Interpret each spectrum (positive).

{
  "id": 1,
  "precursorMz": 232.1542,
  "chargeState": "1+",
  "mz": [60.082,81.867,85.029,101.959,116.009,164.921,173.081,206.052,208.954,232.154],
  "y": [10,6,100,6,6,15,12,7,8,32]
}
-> Level 3: CAR 4:0 | C11H21NO4 | [M+H]+. It comes off at 47 s.
Peaks:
232.154: precursor
173.081: C8H13O4+ (C3H9N lost)
85.029: C4H5O2+
60.082: C3H10N+

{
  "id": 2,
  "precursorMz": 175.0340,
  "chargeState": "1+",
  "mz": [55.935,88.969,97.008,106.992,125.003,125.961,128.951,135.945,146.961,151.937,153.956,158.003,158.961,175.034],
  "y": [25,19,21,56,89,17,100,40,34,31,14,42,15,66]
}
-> No confident match or formula. It comes off at 61 s.

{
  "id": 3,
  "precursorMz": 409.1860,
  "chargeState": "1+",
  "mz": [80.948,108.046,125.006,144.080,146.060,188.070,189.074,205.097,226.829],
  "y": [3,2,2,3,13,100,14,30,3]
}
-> Composition C22H25N4O4+; not identified further. Likely class: Indoles and derivatives. Confidence 0.99. It comes off at 61 s.
Structure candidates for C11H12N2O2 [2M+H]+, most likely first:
Tryptophan, NC(Cc1c[nH]c2ccccc12)C(=O)O, p=0.30
something else, p=0.70
Peaks:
205.097: C11H13N2O2+
188.070: C11H10NO2+
146.060: C9H8NO+

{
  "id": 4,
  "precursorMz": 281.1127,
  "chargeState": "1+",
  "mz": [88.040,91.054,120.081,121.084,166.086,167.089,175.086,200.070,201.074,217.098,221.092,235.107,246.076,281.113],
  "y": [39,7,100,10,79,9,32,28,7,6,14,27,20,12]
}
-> Neutral formula C13H16N2O5 ([M+H]+); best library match Asp-Phe, SMILES NC(CC(=O)O)C(O)=NC(Cc1ccccc1)C(=O)O. Compound class: Organic acids and derivatives > Carboxylic acids and derivatives. It comes off at 64 s.
Peaks:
281.113: precursor
246.076: C13H12NO4+ (H2O + NH3 lost)
235.107: C12H15N2O3+ (CH2O2 lost)
221.092: C11H13N2O3+ (*C(N)C(O)=NC(Cc1ccccc1)C(=O)O)
217.098: C12H13N2O2+ (CH2O2 + H2O lost)
200.070: C12H10NO2+ (CH7NO3 lost)
175.086: C10H11N2O+
166.086: C9H12NO2+
120.081: C8H10N+ phenylalanine immonium
91.054: C7H7+ benzyl/tropylium
88.040: C3H6NO2+

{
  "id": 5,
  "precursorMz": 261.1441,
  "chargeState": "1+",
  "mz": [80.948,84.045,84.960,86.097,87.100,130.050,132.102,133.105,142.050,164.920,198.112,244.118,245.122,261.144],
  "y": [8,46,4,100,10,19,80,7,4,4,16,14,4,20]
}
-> [M+H]+, C11H20N2O5, CC(C)CC(N=C(O)CCC(N)C(=O)O)C(=O)O, gamma-Glutamylleucine [level 2] A positional isomer or stereoisomer could give the same spectrum. Class: Carboxylic acids and derivatives. It comes off at 67 s.
Peaks:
261.144: precursor
244.118: C11H18NO5+ (NH3 lost)
198.112: C10H16NO3+ (CH5NO2 lost)
142.050: C6H8NO3+
132.102: C6H14NO2+
130.050: C5H8NO3+
86.097: C5H12N+
84.045: C4H6NO+

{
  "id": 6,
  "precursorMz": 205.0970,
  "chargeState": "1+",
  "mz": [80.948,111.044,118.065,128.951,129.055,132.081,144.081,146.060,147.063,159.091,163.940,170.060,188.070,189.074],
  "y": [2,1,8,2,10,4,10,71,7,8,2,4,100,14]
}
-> [M+H]+, C11H12N2O2, NC(Cc1c[nH]c2ccccc12)C(=O)O, Tryptophan [level 2] Ambiguous: O=C(O)CNCc1c[nH]c2ccccc12 fits too. (Indoles and derivatives). It comes off at 67 s.
Peaks:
188.070: C11H10NO2+ (NH3 lost)
170.060: C11H8NO+ (H2O + NH3 lost)
159.091: C10H11N2+ (CH2O2 lost)
146.060: C9H8NO+ (C2H5NO lost)
144.081: C10H10N+ (CH3NO2 lost)
132.081: C9H10N+ (C2H3NO2 lost)
118.065: C8H8N+ (C3H5NO2 lost)

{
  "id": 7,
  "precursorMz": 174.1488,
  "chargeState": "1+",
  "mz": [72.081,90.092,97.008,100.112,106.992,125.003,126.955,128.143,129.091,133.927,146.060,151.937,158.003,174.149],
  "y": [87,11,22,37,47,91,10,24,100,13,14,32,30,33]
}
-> Ion C9H20NO2+, likely [M+H]+ of C9H19NO2; structure open. Confidence 0.94. It comes off at 72 s.
Peaks:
174.149: precursor
129.091: C7H13O2+ (C2H7N lost)
128.143: C8H18N+ (CH2O2 lost)
100.112: C6H14N+ (C3H6O2 lost)
90.092: C4H12NO+ (C5H8O lost)
72.081: C4H10N+

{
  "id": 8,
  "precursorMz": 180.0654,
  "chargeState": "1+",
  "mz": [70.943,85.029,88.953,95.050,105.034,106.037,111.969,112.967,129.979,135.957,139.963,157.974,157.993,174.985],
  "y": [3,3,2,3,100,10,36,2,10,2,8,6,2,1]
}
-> Composition C9H10NO3+; not identified further. Likely class: Benzene and substituted derivatives. Confidence 1.00. It comes off at 97 s.
Peaks:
105.034: C7H5O+ (C2H5NO2 lost)

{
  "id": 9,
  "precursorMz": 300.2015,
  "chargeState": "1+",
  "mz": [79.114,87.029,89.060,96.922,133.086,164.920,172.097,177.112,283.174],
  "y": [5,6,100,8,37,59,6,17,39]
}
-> Hexaethylene glycol, OCCOCCOCCOCCOCCOCCO; C12H26O7, [M+NH4]+. No standard was run. Likely class: Organooxygen compounds. Confidence 0.97. It comes off at 109 s.
Structure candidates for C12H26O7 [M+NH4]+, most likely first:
Hexaethylene glycol, OCCOCCOCCOCCOCCOCCO, p=0.97
something else, p=0.03
Peaks:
133.086: C6H13O3+ (*CCOCCOCCO)
89.060: C4H9O2+ (*CCOCCO)

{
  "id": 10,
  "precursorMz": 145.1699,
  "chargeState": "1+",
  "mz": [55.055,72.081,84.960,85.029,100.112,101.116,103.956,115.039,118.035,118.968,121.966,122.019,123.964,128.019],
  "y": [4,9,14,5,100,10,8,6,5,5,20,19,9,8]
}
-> Ion C8H21N2+, likely [M+H]+ of C8H20N2; structure open. Likely class: Organonitrogen compounds. Confidence 0.92. It comes off at 110 s.
Peaks:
100.112: C6H14N+ (C2H7N lost)
72.081: C4H10N+ (C4H11N lost)
55.055: C4H7+ (C4H14N2 lost)

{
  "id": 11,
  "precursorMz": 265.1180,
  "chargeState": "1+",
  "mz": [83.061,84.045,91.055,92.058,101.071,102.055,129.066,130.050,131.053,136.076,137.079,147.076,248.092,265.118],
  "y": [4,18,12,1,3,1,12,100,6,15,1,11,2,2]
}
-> Putatively Phenylacetylglutamine (C13H16N2O4, [M+H]+): NC(=O)CCC(NC(=O)Cc1ccccc1)C(=O)O. (Organic acids and derivatives / Carboxylic acids and derivatives). It comes off at 114 s.
Peaks:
265.118: precursor
248.092: C13H14NO4+ (NH3 lost)
147.076: C5H11N2O3+ (*NC(CCC(N)=O)C(=O)O)
136.076: C8H10NO+ (*NC(=O)Cc1ccccc1)
130.050: C5H8NO3+ (*C(CCC(N)=O)C(=O)O)
129.066: C5H9N2O2+
102.055: C4H8NO2+
101.071: C4H9N2O+
91.055: C7H7+ benzyl/tropylium
84.045: C4H6NO+
83.061: C4H7N2+

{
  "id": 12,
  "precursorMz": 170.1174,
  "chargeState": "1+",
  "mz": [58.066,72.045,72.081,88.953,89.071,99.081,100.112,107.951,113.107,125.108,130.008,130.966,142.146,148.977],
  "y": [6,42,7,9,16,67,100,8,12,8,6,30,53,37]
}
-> Ion C9H16NO2+, likely [M+H]+ of C9H15NO2; structure open. Confidence 0.93. It comes off at 121 s.
Structure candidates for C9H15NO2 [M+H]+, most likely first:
Diacetone acrylamide, C=CC(=O)NC(C)(C)CC(C)=O, p=0.24
N-prop-2-enoylhexanamide, C=CC(=O)NC(=O)CCCCC, p=0.05
something else, p=0.71
Peaks:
100.112: C6H14N+ (C3H2O2 lost)
99.081: C6H11O+ (C3H5NO lost)
72.081: C4H10N+ (C5H6O2 lost)
72.045: C3H6NO+ (C6H10O lost)
58.066: C3H8N+

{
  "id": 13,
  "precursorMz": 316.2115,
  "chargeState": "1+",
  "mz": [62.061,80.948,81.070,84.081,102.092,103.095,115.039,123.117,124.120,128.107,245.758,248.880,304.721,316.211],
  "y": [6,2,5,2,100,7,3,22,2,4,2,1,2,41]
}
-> Ion C16H30NO5+, likely [M+H]+ of C16H29NO5; structure open. Likely class: Fatty Acyls. Confidence 0.91. It comes off at 124 s.
Structure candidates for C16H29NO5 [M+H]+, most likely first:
COC(=O)CCC(=O)OCCN1C(C)(C)CC(O)CC1(C)C, p=0.11
CC1(C)CC(OC(=O)CCCC(=O)O)CC(C)(C)N1CCO (in silico), p=0.03
COC(=O)CCC(=O)OC1CC(C)(C)N(CCO)C(C)(C)C1 (in silico), p=0.03
something else, p=0.83
Peaks:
316.211: precursor
128.107: C7H14NO+
123.117: C9H15+
102.092: C5H12NO+
81.070: C6H9+
62.061: C2H8NO+

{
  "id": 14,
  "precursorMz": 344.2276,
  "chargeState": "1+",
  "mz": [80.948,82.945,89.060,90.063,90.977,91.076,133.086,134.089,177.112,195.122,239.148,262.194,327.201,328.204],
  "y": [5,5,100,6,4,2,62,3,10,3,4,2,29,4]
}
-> heptaethylene glycol, OCCOCCOCCOCCOCCOCCOCCO; C14H30O8, [M+NH4]+. No standard was run. Likely class: Organooxygen compounds. Confidence 0.95. It comes off at 131 s.
Structure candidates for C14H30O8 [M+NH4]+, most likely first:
heptaethylene glycol, OCCOCCOCCOCCOCCOCCOCCO, p=0.95
something else, p=0.05
Peaks:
177.112: C8H17O4+ (*CCOCCOCCOCCO)
133.086: C6H13O3+ (*CCOCCOCCO)
89.060: C4H9O2+ (*CCOCCO)

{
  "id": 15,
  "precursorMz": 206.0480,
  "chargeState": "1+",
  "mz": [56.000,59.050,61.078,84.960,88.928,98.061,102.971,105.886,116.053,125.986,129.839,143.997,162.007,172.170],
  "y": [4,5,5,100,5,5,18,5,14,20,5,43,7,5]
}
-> No annotation. It comes off at 135 s.

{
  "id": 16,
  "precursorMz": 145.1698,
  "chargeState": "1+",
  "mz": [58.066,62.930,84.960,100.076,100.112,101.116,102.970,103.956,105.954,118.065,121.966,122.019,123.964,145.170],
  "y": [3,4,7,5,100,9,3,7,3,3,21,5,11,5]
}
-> Ion C8H21N2+, likely [M+H]+ of C8H20N2; structure open. Likely class: Organonitrogen compounds. Confidence 0.92. It comes off at 152 s.
Structure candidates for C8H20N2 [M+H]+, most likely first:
N,N'-diethylbutane-1,4-diamine, CCNCCCCNCC, p=0.28
something else, p=0.72
Peaks:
145.170: precursor
100.112: C6H14N+ (C2H7N lost)

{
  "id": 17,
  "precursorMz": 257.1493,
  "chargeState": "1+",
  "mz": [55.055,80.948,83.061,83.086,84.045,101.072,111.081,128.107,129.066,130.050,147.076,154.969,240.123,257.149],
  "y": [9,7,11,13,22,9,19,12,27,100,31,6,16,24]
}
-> Ion C12H21N2O4+, likely [M+H]+ of C12H20N2O4; structure open. Likely class: Carboxylic acids and derivatives. Confidence 0.74. It comes off at 156 s.
Structure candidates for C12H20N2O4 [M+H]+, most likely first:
N(2)-[(2E)-3-methylhex-2-enoyl]-glutamine, CCCC(C)=CC(=O)NC(CCC(N)=O)C(=O)O, p=0.17
5-amino-2-(hept-2-enoylamino)-5-oxopentanoic acid, CCCCC=CC(=O)NC(CCC(N)=O)C(=O)O (in silico), p=0.06
something else, p=0.77
Peaks:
257.149: precursor
240.123: C12H18NO4+ (NH3 lost)
147.076: C5H11N2O3+
130.050: C5H8NO3+
129.066: C5H9N2O2+
128.107: C7H14NO+
111.081: C7H11O+
101.072: C4H9N2O+
84.045: C4H6NO+
83.086: C6H11+
83.061: C4H7N2+
55.055: C4H7+

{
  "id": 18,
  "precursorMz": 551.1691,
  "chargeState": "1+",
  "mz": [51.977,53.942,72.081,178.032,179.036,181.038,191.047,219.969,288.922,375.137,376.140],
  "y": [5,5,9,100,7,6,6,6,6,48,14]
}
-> No confident match or formula. It comes off at 157 s.

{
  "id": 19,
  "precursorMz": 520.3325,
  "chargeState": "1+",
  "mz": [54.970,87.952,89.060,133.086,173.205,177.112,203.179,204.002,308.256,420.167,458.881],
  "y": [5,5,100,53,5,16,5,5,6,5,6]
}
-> undecaethylene glycol, OCCOCCOCCOCCOCCOCCOCCOCCOCCOCCOCCO; C22H46O12, [M+NH4]+. No standard was run. Likely class: Organooxygen compounds. Confidence 0.93. It comes off at 159 s.
Structure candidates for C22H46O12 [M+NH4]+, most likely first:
undecaethylene glycol, OCCOCCOCCOCCOCCOCCOCCOCCOCCOCCOCCO, p=0.93
something else, p=0.07
Peaks:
203.179: C15H23+
177.112: C8H17O4+ (*CCOCCOCCOCCO)
133.086: C6H13O3+ (*CCOCCOCCO)
89.060: C4H9O2+ (*CCOCCO)

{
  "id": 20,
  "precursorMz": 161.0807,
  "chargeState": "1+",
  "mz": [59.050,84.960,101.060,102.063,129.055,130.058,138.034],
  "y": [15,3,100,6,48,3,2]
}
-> Ion C7H13O4+, likely [M+H]+ of C7H12O4; structure open. Confidence 1.00. It comes off at 162 s.
Structure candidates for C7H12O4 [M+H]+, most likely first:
Dimethyl glutarate, COC(=O)CCCC(=O)OC, p=0.37
Methyl hexanedioate, COC(=O)CCCCC(=O)O, p=0.04
dimethyl 2-methylbutanedioate, COC(=O)CC(C)C(=O)OC, p=0.03
something else, p=0.56
Peaks:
129.055: C6H9O3+ (CH4O lost)
101.060: C5H9O2+ (C2H4O2 lost)
59.050: C3H7O+

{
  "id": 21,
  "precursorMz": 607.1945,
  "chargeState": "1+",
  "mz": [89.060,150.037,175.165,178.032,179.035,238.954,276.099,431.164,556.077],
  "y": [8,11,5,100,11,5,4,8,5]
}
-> Unassigned. It comes off at 165 s.

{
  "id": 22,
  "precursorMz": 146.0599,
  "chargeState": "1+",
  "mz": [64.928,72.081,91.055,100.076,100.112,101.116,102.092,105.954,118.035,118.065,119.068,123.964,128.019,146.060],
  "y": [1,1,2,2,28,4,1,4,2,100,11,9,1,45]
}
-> Composition C9H8NO+; not identified further. Likely class: Indoles and derivatives. Confidence 1.00. It comes off at 173 s.
Peaks:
146.060: precursor
118.065: C8H8N+ (CO lost)

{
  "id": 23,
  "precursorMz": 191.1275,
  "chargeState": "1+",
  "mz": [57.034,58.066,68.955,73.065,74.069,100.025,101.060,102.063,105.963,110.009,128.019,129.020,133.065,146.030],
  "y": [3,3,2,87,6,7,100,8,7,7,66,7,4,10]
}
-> Ion C9H19O4+, likely [M+H]+ of C9H18O4; structure open. Confidence 0.96. It comes off at 183 s.
Structure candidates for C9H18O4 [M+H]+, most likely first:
1-(1-methoxypropan-2-yloxy)propan-2-yl acetate, COCC(C)OCC(C)OC(C)=O, p=0.35
something else, p=0.65
Peaks:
101.060: C5H9O2+ (C4H10O2 lost)
73.065: C4H9O+

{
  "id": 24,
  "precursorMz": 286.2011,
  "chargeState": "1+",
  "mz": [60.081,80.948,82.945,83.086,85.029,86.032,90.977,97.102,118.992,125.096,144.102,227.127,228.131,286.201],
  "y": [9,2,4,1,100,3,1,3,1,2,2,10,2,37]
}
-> Composition C15H28NO4+; not identified further. Likely class: Fatty Acyls. Confidence 1.00. It comes off at 187 s.
Peaks:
286.201: precursor
227.127: C12H19O4+ (C3H9N lost)
85.029: C4H5O2+
60.081: C3H10N+

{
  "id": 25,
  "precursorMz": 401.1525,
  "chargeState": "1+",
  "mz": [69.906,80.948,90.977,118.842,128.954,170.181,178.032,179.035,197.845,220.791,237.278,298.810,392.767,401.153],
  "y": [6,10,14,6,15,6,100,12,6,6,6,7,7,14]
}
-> Ion C21H25N2O4S+, likely [M+H]+ of C21H24N2O4S; structure open. Likely class: Benzothiazepines. Confidence 0.92. It comes off at 189 s.
Structure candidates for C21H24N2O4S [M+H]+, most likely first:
N-Desmethyl Diltiazem, CNCCN1C(=O)C(OC(C)=O)C(c2ccc(OC)cc2)Sc2ccccc21, p=0.46
CC(=O)OC1C(=O)N(CCN(C)C)c2ccccc2SC1c1ccc(O)cc1, p=0.08
COc1ccc(C2Sc3ccccc3N(CCN(C)C)C(=O)C2OC=O)cc1, p=0.04
something else, p=0.42
Peaks:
401.153: precursor
178.032: C9H8NOS+

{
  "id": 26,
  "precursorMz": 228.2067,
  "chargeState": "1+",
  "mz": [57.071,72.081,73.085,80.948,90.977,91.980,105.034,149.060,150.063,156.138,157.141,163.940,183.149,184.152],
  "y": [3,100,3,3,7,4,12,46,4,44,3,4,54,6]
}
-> Composition C12H26N3O+; not identified further. Confidence 0.92. It comes off at 190 s.
Peaks:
183.149: C10H19N2O+ (C2H7N lost)
156.138: C9H18NO+ (C3H8N2 lost)
105.034: C7H5O+
72.081: C4H10N+

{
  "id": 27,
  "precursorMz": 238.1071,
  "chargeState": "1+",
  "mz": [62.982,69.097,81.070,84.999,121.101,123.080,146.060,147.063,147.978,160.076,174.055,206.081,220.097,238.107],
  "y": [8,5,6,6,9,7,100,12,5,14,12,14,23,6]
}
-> Composition C12H16NO4+; not identified further. Confidence 0.95. It comes off at 193 s.
Peaks:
238.107: precursor
220.097: C12H14NO3+ (H2O lost)
206.081: C11H12NO3+ (CH4O lost)
174.055: C10H8NO2+ (C2H8O2 lost)
160.076: C10H10NO+ (C2H6O3 lost)
146.060: C9H8NO+ (C3H8O3 lost)
123.080: C8H11O+
121.101: C9H13+
81.070: C6H9+

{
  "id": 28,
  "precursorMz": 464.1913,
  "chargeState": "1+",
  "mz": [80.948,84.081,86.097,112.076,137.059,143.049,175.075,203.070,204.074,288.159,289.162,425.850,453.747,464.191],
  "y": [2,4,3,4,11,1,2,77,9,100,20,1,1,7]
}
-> Ion C23H30NO9+, likely [M+H]+ of C23H29NO9; structure open. Likely class: Organooxygen compounds. Confidence 0.97. It comes off at 200 s.
Structure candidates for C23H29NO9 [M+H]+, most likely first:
COc1cc(C=CC=CC(=O)N2CCCCC2)ccc1OC1OC(C(=O)O)C(O)C(O)C1O (in silico), p=0.21
COc1ccc(C=CC=CC(=O)N2CCCCC2)cc1OC1OC(C(=O)O)C(O)C(O)C1O (in silico), p=0.03
something else, p=0.76
Peaks:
464.191: precursor
288.159: C17H22NO3+
203.070: C12H11O3+
137.059: C8H9O2+
84.081: C5H10N+

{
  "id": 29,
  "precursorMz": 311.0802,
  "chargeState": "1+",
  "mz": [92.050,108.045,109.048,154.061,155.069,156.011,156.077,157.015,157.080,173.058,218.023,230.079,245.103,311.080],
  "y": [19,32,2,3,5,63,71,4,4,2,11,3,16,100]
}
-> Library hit: Sulfadimethoxine; C12H14N4O4S; [M+H]+; COc1cc(NS(=O)(=O)c2ccc(N)cc2)nc(OC)n1. Ambiguous: Sulfadoxine (COc1ncnc(NS(=O)(=O)c2ccc(N)cc2)c1OC) fits too. Class: Benzene and substituted derivatives. It comes off at 202 s.
Peaks:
311.080: precursor
245.103: C12H13N4O2+ (H2O2S lost)
218.023: C6H8N3O4S+ (C6H7N lost)
156.077: C6H10N3O2+
156.011: C6H6NO2S+
154.061: C6H8N3O2+
108.045: C6H6NO+
92.050: C6H6N+

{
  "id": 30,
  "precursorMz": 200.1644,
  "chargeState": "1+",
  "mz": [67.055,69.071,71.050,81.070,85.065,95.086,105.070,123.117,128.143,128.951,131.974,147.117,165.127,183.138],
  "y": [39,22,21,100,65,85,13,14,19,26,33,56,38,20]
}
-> Composition C11H22NO2+; not identified further. Confidence 0.96. It comes off at 204 s.
Peaks:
183.138: C11H19O2+ (NH3 lost)
165.127: C11H17O+ (H2O + NH3 lost)
147.117: C11H15+ (2 H2O + NH3 lost)
123.117: C9H15+ (C2H7NO2 lost)
105.070: C8H9+ (C3H13NO2 lost)
95.086: C7H11+
85.065: C5H9O+
81.070: C6H9+
71.050: C4H7O+
69.071: C5H9+
67.055: C5H7+

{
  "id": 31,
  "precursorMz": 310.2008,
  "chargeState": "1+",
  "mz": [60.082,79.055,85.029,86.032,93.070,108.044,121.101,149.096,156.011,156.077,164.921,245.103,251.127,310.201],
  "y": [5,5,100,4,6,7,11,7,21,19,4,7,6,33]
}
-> Lipid: CAR 10:3 (C17H27NO4, [M+H]+). It comes off at 209 s.
Peaks:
310.201: precursor
251.127: C14H19O4+ (C3H9N lost)
149.096: C10H13O+
121.101: C9H13+
108.044: C6H6NO+
93.070: C7H9+
85.029: C4H5O2+
79.055: C6H7+
60.082: C3H10N+

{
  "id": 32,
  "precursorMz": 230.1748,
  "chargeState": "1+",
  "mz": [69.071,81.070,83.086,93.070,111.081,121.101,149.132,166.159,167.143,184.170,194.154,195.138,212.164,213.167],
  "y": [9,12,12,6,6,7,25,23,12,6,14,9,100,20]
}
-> Ion C12H24NO3+, likely [M+H]+ of C12H23NO3; structure open. Likely class: Fatty Acyls. Confidence 0.96. It comes off at 212 s.
Structure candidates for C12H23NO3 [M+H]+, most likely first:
12-amino-12-oxododecanoic acid, NC(=O)CCCCCCCCCCC(=O)O (in silico), p=0.21
something else, p=0.79
Peaks:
212.164: C12H22NO2+ (H2O lost)
195.138: C12H19O2+ (H2O + NH3 lost)
194.154: C12H20NO+ (2 H2O lost)
184.170: C11H22NO+ (CH2O2 lost)
167.143: C11H19O+ (CH5NO2 lost)
166.159: C11H20N+ (CH2O2 + H2O lost)
149.132: C11H17+ (CH7NO3 lost)
121.101: C9H13+
111.081: C7H11O+
93.070: C7H9+
83.086: C6H11+
81.070: C6H9+
69.071: C5H9+

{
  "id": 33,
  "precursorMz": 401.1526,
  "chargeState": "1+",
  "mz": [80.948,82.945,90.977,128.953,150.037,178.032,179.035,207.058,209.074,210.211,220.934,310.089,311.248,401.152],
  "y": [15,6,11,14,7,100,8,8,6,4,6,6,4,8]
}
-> Ion C21H25N2O4S+, likely [M+H]+ of C21H24N2O4S; structure open. Likely class: Benzothiazepines. Confidence 0.95. It comes off at 212 s.
Structure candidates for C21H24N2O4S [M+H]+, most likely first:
N-Desmethyl Diltiazem, CNCCN1C(=O)C(OC(C)=O)C(c2ccc(OC)cc2)Sc2ccccc21, p=0.46
CC(=O)OC1C(=O)N(CCN(C)C)c2ccccc2SC1c1ccc(O)cc1, p=0.08
COc1ccc(C2Sc3ccccc3N(CCN(C)C)C(=O)C2OC=O)cc1, p=0.04
something else, p=0.42
Peaks:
401.152: precursor
209.074: C10H13N2OS+
207.058: C10H11N2OS+
178.032: C9H8NOS+
150.037: C8H8NS+

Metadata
Species: Homo sapiens
Mass spectrometer: Q Exactive
Material: blood plasma
Dataset: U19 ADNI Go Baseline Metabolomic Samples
